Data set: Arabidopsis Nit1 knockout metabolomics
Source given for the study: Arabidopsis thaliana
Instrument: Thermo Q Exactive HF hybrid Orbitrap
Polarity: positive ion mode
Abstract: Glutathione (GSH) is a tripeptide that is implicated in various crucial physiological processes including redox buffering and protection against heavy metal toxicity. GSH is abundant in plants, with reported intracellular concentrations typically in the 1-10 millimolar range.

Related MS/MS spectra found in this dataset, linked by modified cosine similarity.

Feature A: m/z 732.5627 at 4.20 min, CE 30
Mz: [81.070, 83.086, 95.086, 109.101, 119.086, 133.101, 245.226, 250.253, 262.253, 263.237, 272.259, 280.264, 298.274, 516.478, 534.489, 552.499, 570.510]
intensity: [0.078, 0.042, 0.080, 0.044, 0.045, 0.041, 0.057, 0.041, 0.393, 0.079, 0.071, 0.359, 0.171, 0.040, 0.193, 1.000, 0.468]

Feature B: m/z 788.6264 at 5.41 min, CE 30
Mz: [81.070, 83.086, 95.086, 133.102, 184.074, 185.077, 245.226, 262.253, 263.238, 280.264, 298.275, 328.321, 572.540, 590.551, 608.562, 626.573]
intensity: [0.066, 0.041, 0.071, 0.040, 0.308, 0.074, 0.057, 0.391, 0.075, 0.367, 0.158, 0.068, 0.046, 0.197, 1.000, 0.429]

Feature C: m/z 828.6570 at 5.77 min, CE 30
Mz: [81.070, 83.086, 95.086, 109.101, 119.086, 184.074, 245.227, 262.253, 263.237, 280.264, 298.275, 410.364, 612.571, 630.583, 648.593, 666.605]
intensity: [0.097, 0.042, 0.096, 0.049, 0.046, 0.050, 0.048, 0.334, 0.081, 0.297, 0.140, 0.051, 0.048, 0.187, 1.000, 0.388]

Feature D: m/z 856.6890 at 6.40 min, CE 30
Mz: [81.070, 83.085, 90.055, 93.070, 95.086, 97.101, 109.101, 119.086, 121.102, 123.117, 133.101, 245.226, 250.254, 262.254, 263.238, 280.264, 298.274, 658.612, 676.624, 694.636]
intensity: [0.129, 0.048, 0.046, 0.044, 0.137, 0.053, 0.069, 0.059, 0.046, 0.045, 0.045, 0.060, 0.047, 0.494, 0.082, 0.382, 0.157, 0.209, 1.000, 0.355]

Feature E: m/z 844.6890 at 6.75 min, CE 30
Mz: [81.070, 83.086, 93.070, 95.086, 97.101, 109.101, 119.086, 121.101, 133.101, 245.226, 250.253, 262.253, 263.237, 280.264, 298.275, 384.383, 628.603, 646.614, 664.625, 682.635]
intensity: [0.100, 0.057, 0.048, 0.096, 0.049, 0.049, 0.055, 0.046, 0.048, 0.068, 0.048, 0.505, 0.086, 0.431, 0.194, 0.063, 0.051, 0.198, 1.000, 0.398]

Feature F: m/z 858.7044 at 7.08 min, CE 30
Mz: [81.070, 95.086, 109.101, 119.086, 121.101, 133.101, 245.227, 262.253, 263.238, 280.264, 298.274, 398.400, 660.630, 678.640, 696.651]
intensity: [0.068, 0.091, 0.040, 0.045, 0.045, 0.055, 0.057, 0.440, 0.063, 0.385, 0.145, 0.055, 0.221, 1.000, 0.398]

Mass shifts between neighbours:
E - A: 112.126 (+C8H16)
F - A: 126.142 (+C9H18)
D - A: 124.126 (+C9H16)
C - A: 96.094 (+C7H12)
B - A: 56.064 (+C4H8)

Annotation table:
E: Likely formula C48H93NO10 ([M+H]+, ion C48H94NO10+).
A: Assigned ions: 570.510 C34H68NO5+, 552.499 C34H66NO4+, 262.253 C18H32N+. Likely formula C40H77NO10 ([M+H]+, ion C40H78NO10+). Likely class: Sphingolipids.
F: Likely formula C49H95NO10 ([M+H]+, ion C49H96NO10+).
D: Likely formula C49H93NO10 ([M+H]+, ion C49H94NO10+).
C: Likely formula C47H89NO10 ([M+H]+, ion C47H90NO10+). Likely class: Sphingolipids.
B: Peaks explained: 626.573 C38H76NO5+, 608.562 C38H74NO4+, 590.551 C38H72NO3+, 298.275 C18H36NO2+, 280.264 C18H34NO+, 262.253 C18H32N+. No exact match. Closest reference: HexCer 38:0;O4 ([M+H]+ 790.6403), shifted by -2.0157 (-H2). Ion C44H86NO10+, neutral C44H85NO10. The formula is firmer than the structure.
